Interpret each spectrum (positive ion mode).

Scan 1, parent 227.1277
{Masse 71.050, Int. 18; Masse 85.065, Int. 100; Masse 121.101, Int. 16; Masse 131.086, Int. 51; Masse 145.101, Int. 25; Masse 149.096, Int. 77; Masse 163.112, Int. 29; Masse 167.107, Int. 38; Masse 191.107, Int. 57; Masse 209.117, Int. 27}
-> Formula C12H18O4, ion [M+H]+. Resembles 12-hydroxyjasmonic acid (O=C(O)CC1CCC(=O)C1CC=CCCO) but not peak for peak; possibly an isomer. Belongs to Lipids and lipid-like molecules / Fatty Acyls. Eluted at 108 s.
Annotated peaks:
  71.050: C4H7O+
  85.065: C5H9O+
  131.086: C10H11+ (C2H8O4 lost)
  145.101: C11H13+ (CH6O4 lost)
  149.096: C10H13O+ (C2H6O3 lost)
  163.112: C11H15O+ (CH2O2 + H2O lost)
  167.107: C10H15O2+ (C2H4O2 lost)
  191.107: C12H15O2+ (2 H2O lost)
  209.117: C12H17O3+ (H2O lost)

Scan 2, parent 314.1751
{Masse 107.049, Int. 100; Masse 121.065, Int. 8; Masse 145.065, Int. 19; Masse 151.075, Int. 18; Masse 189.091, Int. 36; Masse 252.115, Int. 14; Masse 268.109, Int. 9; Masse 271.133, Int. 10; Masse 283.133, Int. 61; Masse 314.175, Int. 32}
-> [M+H]+ of Armepavine (C19H23NO3); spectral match. COc1cc2c(cc1OC)C(Cc1ccc(O)cc1)N(C)CC2. Class: Isoquinolines and derivatives. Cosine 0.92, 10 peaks. Eluted at 110 s.
Annotated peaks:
  107.049: C7H7O+ hydroxybenzyl
  121.065: C8H9O+ methoxybenzyl
  145.065: C10H9O+
  151.075: C9H11O2+
  189.091: C12H13O2+
  252.115: C17H16O2+•
  271.133: C17H19O3+ (C2H5N lost)
  283.133: C18H19O3+ (CH5N lost)
  314.175: C19H24NO3+ precursor

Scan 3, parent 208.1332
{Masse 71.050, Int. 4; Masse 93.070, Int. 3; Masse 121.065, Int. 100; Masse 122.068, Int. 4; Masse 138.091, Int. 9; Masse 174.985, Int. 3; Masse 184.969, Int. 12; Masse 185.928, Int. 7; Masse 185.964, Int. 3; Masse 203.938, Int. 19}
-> Tentative: C4 0 N-Acyl Tyramine (C12H17NO2, [M+H]+), CCCC(=O)NCCc1ccc(O)cc1, or a close isomer. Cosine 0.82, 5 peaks. Eluted at 132 s.
Annotated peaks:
  71.050: C4H7O+
  93.070: C7H9+
  121.065: C8H9O+ (C4H9NO lost)
  138.091: C8H12NO+ (C4H6O lost)

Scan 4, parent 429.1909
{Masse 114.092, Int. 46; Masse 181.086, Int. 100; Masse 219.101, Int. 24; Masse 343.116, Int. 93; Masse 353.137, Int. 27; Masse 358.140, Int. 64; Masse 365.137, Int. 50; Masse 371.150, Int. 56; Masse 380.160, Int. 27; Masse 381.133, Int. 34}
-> Not annotated. Eluted at 168 s.

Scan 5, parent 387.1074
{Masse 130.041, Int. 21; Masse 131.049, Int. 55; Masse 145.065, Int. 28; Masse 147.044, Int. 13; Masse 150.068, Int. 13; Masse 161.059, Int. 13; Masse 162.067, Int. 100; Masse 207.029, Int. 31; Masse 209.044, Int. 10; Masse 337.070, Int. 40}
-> Cleomiscosin A, C20H18O8, [M+H]+, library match (level 2). SMILES COc1cc(C2Oc3c(OC)cc4ccc(=O)oc4c3OC2CO)ccc1O. (Lignans, neolignans and related compounds / Coumarinolignans). Eluted at 177 s.
Annotated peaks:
  130.041: C9H6O+•
  131.049: C9H7O+
  145.065: C10H9O+
  147.044: C9H7O2+
  150.068: C9H10O2+•
  161.059: C10H9O2+
  162.067: C10H10O2+•
  207.029: C10H7O5+
  209.044: C10H9O5+
  337.070: C19H13O6+ (CH6O2 lost)

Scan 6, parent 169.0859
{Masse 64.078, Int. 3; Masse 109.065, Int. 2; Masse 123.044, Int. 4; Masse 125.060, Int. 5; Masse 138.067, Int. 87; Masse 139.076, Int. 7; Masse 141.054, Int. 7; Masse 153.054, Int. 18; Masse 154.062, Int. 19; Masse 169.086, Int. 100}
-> Formula C9H12O3, ion [M+H]+. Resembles 1,2,3-trimethoxybenzene (COc1cccc(OC)c1OC) but not peak for peak; possibly an isomer. The isomer 1,3,5-Trimethoxybenzene (COc1cc(OC)cc(OC)c1) fits about as well. Compound class: Benzenoids / Phenol ethers. Eluted at 183 s.
Annotated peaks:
  109.065: C7H9O+ (C2H4O2 lost)
  123.044: C7H7O2+ (C2H6O lost)
  125.060: C7H9O2+ (C2H4O lost)
  138.067: C8H10O2+•
  139.076: C8H11O2+ (CH2O lost)
  154.062: C8H10O3+•
  169.086: C9H13O3+ precursor

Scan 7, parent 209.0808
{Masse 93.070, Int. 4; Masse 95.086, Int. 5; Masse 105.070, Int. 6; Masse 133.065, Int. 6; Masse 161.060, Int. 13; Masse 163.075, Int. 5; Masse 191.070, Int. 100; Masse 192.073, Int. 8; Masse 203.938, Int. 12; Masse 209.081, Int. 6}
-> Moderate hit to 3,4-Dimethoxycinnamic acid, COc1ccc(C=CC(=O)O)cc1OC; C11H12O4 as [M+H]+. The formula is firmer than the structure. The spectrum does not separate it from 3,5-Dimethoxycinnamic acid (COc1cc(C=CC(=O)O)cc(OC)c1). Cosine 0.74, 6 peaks. Eluted at 184 s.
Annotated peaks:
  105.070: C8H9+
  133.065: C9H9O+ (C2H4O3 lost)
  161.060: C10H9O2+ (CH4O2 lost)
  163.075: C10H11O2+ (CH2O2 lost)
  191.070: C11H11O3+ (H2O lost)
  209.081: C11H13O4+ precursor

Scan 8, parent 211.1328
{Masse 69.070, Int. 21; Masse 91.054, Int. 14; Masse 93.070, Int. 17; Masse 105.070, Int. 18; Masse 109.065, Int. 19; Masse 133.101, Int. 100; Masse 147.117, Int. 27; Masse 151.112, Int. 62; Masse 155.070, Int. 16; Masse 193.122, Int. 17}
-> [M+H]+, C12H18O3, CCC=CCC1C(=O)CCC1CC(=O)O, Jasmonic acid [level 2]. Eluted at 197 s.
Annotated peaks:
  69.070: C5H9+
  91.054: C7H7+
  93.070: C7H9+
  105.070: C8H9+
  109.065: C7H9O+
  147.117: C11H15+ (CH2O2 + H2O lost)
  151.112: C10H15O+ (C2H4O2 lost)
  155.070: C8H11O3+ (C4H8 lost)
  193.122: C12H17O2+ (H2O lost)

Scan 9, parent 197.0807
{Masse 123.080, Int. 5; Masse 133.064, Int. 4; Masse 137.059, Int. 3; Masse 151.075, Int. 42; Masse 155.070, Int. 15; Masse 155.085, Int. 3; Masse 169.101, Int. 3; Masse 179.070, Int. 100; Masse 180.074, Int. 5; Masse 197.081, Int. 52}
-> Xanthoxylin, C10H12O4, [M+H]+, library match (level 2). SMILES COc1cc(O)c(C(C)=O)c(OC)c1. Eluted at 245 s.
Annotated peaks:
  123.080: C8H11O+ (C2H2O3 lost)
  133.064: C9H9O+ (CH2O2 + H2O lost)
  137.059: C8H9O2+ (C2H4O2 lost)
  151.075: C9H11O2+ (CH2O2 lost)
  155.070: C8H11O3+ (C2H2O lost)
  179.070: C10H11O3+ (H2O lost)
  197.081: C10H13O4+ precursor

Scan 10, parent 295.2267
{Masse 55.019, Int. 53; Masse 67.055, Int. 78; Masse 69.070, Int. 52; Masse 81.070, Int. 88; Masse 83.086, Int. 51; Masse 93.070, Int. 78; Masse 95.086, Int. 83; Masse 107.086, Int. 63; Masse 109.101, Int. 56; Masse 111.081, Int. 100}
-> Ion C18H31O3+; neutral C18H30O3, RDBE 4; structure open. Eluted at 248 s.
Annotated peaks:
  55.019: C3H3O+
  67.055: C5H7+
  69.070: C5H9+
  81.070: C6H9+
  83.086: C6H11+
  93.070: C7H9+
  95.086: C7H11+
  107.086: C8H11+
  109.101: C8H13+
  111.081: C7H11O+

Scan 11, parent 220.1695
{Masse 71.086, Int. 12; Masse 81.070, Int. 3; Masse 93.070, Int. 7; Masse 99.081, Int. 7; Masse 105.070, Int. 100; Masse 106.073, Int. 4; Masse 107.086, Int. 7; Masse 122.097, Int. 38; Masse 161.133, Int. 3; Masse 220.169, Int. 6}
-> [M+H]+, C14H21NO, CCCCCC(=O)NCCc1ccccc1, Phenylethylamide 219.2 [level 2]. Compound class: Lipids and lipid-like molecules / Fatty Acyls. Eluted at 254 s.
Annotated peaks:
  81.070: C6H9+
  93.070: C7H9+
  99.081: C6H11O+
  105.070: C8H9+
  107.086: C8H11+
  122.097: C8H12N+ (C6H10O lost)
  161.133: C12H17+ (C2H5NO lost)
  220.169: C14H22NO+ precursor

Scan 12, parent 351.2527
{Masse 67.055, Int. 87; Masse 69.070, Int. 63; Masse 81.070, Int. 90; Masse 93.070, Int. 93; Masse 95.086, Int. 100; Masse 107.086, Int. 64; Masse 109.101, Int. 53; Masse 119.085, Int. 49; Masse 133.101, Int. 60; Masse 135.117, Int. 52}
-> C21H34O4, [M+H]+: 10-Gingerol or an isomer (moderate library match). CCCCCCCCCC(O)CC(=O)CCc1ccc(O)c(OC)c1 Branching and double-bond position are not determined by this spectrum. Eluted at 255 s.
Annotated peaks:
  67.055: C5H7+
  69.070: C5H9+
  81.070: C6H9+
  93.070: C7H9+
  95.086: C7H11+
  107.086: C8H11+
  109.101: C8H13+
  119.085: C9H11+

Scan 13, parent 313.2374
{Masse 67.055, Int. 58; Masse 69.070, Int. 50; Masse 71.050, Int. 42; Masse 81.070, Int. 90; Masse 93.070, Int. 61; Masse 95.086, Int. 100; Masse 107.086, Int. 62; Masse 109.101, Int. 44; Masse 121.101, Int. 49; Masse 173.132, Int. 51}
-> C18H32O4, [M+H]+: FA 18:2;O2 or an isomer (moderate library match). Eluted at 271 s.
Annotated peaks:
  67.055: C5H7+
  69.070: C5H9+
  81.070: C6H9+
  93.070: C7H9+
  95.086: C7H11+
  107.086: C8H11+
  109.101: C8H13+

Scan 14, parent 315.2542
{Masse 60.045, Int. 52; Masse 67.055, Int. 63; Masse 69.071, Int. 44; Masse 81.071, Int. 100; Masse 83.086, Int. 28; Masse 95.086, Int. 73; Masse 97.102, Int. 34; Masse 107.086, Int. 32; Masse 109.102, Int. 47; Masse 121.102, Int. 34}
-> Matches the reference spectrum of FA 18:1;O2: C18H34O4, ion [M+H]+. Belongs to fatty acid. Eluted at 297 s.
Annotated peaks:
  67.055: C5H7+
  69.071: C5H9+
  81.071: C6H9+
  83.086: C6H11+
  95.086: C7H11+
  97.102: C7H13+
  107.086: C8H11+
  109.102: C8H13+

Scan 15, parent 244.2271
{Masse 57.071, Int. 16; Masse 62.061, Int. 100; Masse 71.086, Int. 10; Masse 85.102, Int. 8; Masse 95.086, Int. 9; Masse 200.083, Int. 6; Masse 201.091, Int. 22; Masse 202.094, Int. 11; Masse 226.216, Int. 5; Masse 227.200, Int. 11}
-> Fragments are those of a N-acylethanolamine. Mass fits NAE 12:0, C14H29NO2, as [M+H]+. Eluted at 308 s.
Annotated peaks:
  57.071: C4H9+
  62.061: C2H8NO+
  71.086: C5H11+
  85.102: C6H13+
  95.086: C7H11+
  226.216: C14H28NO+ (H2O lost)
  227.200: C14H27O2+ (NH3 lost)

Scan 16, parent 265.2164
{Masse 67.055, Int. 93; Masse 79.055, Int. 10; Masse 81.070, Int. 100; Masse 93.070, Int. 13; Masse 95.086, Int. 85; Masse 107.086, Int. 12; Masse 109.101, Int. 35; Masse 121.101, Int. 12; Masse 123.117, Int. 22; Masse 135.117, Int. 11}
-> Lipid FA 17:2;O (C17H30O3, [M+H-H2O]+), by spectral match. Class: fatty acid. Eluted at 319 s.
Annotated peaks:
  67.055: C5H7+
  79.055: C6H7+
  81.070: C6H9+
  93.070: C7H9+
  95.086: C7H11+
  107.086: C8H11+
  109.101: C8H13+
  123.117: C9H15+

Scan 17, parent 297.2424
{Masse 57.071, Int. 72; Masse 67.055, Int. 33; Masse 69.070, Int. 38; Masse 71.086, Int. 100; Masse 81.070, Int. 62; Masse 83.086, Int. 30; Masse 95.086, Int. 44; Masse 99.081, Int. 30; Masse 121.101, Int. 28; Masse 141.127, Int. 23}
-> C18H32O3, [M+H]+: FA 18:2;O or an isomer (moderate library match). (fatty acid). Eluted at 325 s.
Annotated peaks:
  57.071: C4H9+
  67.055: C5H7+
  69.070: C5H9+
  71.086: C5H11+
  81.070: C6H9+
  83.086: C6H11+
  95.086: C7H11+
  99.081: C6H11O+
  141.127: C9H17O+

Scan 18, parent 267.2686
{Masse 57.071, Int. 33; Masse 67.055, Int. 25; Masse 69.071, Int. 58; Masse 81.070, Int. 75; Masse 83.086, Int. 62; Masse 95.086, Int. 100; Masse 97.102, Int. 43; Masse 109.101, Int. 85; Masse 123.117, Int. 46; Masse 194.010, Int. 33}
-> [M+H]+ of FOH 18:2, C18H34O; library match, given at the level the spectrum supports. Compound class: fatty alcohol. Eluted at 375 s.
Annotated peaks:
  57.071: C4H9+
  67.055: C5H7+
  69.071: C5H9+
  81.070: C6H9+
  83.086: C6H11+
  95.086: C7H11+
  97.102: C7H13+
  109.101: C8H13+
  123.117: C9H15+

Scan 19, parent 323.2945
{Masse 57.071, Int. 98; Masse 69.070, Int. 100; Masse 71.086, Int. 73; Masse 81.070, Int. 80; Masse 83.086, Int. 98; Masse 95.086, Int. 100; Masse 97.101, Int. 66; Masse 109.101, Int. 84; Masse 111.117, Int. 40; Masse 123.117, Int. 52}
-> Tentative: FA 20:2 methyl ester (C21H38O2, [M+H]+). The chain is known only by its carbons and double bonds. Class: fatty acid ester. Eluted at 386 s.
Annotated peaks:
  57.071: C4H9+
  69.070: C5H9+
  71.086: C5H11+
  81.070: C6H9+
  83.086: C6H11+
  95.086: C7H11+
  97.101: C7H13+
  109.101: C8H13+
  111.117: C8H15+
  123.117: C9H15+

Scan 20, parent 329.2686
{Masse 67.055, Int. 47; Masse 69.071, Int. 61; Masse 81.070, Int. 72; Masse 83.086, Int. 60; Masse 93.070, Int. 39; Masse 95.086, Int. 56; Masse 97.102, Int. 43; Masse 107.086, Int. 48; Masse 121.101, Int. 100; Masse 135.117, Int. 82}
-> C19H36O4, seen as [M+H]+: MG 16:1. The chain is known only by its carbons and double bonds. Class: monoacylglycerol. Eluted at 408 s.
Annotated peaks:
  67.055: C5H7+
  69.071: C5H9+
  81.070: C6H9+
  83.086: C6H11+
  93.070: C7H9+
  95.086: C7H11+
  97.102: C7H13+
  107.086: C8H11+

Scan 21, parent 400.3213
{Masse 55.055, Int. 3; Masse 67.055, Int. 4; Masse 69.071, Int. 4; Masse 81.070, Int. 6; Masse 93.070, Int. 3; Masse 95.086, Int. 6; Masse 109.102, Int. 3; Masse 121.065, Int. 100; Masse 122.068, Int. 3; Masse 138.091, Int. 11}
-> [M+H]+ of *NCc1cccc(OC)c1 with * = one 18:2 acyl chain, C26H41NO2; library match, given at the level the spectrum supports. Could also be FA 18:2 amide of tyramine. Eluted at 425 s.
Annotated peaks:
  55.055: C4H7+
  67.055: C5H7+
  69.071: C5H9+
  81.070: C6H9+
  95.086: C7H11+
  109.102: C8H13+
  121.065: C8H9O+
  138.091: C8H12NO+

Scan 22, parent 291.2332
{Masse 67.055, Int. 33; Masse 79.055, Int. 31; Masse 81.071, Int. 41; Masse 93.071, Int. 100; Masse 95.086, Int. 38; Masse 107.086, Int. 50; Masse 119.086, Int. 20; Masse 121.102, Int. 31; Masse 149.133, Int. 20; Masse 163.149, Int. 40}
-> Unassigned. Eluted at 441 s.

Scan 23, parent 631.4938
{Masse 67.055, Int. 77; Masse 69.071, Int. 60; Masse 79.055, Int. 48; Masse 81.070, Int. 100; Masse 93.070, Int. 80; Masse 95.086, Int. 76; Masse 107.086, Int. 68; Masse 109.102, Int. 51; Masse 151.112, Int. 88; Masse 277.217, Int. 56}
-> No annotation. Eluted at 535 s.

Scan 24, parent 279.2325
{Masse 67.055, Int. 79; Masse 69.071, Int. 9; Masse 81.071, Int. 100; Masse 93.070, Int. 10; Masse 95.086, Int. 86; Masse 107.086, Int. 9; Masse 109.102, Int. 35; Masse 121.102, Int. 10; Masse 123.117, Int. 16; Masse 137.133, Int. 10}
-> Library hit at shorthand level: FA 18:3 | C18H30O2 | [M+H]+. Compound class: fatty acid. Eluted at 600 s.
Annotated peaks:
  67.055: C5H7+
  69.071: C5H9+
  81.071: C6H9+
  93.070: C7H9+
  95.086: C7H11+
  107.086: C8H11+
  109.102: C8H13+
  123.117: C9H15+
  137.133: C10H17+

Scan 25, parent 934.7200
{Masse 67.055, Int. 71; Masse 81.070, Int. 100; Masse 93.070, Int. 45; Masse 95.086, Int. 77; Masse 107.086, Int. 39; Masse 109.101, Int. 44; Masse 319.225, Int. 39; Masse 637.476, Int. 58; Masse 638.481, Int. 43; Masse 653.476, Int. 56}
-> The ion is best explained as C51H100NO13+. Eluted at 636 s.
Annotated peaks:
  67.055: C5H7+
  81.070: C6H9+
  93.070: C7H9+
  95.086: C7H11+
  107.086: C8H11+
  109.101: C8H13+

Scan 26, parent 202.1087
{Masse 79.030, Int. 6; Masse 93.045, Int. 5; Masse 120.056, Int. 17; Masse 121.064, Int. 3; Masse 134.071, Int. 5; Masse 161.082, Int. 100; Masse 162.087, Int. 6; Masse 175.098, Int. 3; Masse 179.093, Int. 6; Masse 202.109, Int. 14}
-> Zeatin, C10H13N5O, [M+H-H2O]+, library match (level 2). SMILES CC(=CCNc1ncnc2[nH]cnc12)CO. Belongs to Imidazopyrimidines. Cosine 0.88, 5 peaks. Eluted at 638 s.
Annotated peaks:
  79.030: C4H3N2+
  120.056: C6H6N3+ (C4H6N2 lost)
  134.071: C7H8N3+ (C3H4N2 lost)
  161.082: C8H9N4+ (C2H3N lost)
  202.109: C10H12N5+ precursor

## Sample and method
Source: Euphorbiaceae
Acquired on: Q-Exactive Plus
Study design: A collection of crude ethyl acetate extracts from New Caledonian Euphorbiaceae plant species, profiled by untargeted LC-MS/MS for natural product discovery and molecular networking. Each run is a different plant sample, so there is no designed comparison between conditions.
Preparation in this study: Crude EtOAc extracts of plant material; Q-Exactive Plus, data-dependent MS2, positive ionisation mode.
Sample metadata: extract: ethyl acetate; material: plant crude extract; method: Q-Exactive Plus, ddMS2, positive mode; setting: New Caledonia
Title: New Caledonian Euphorbiaceae part1
Repository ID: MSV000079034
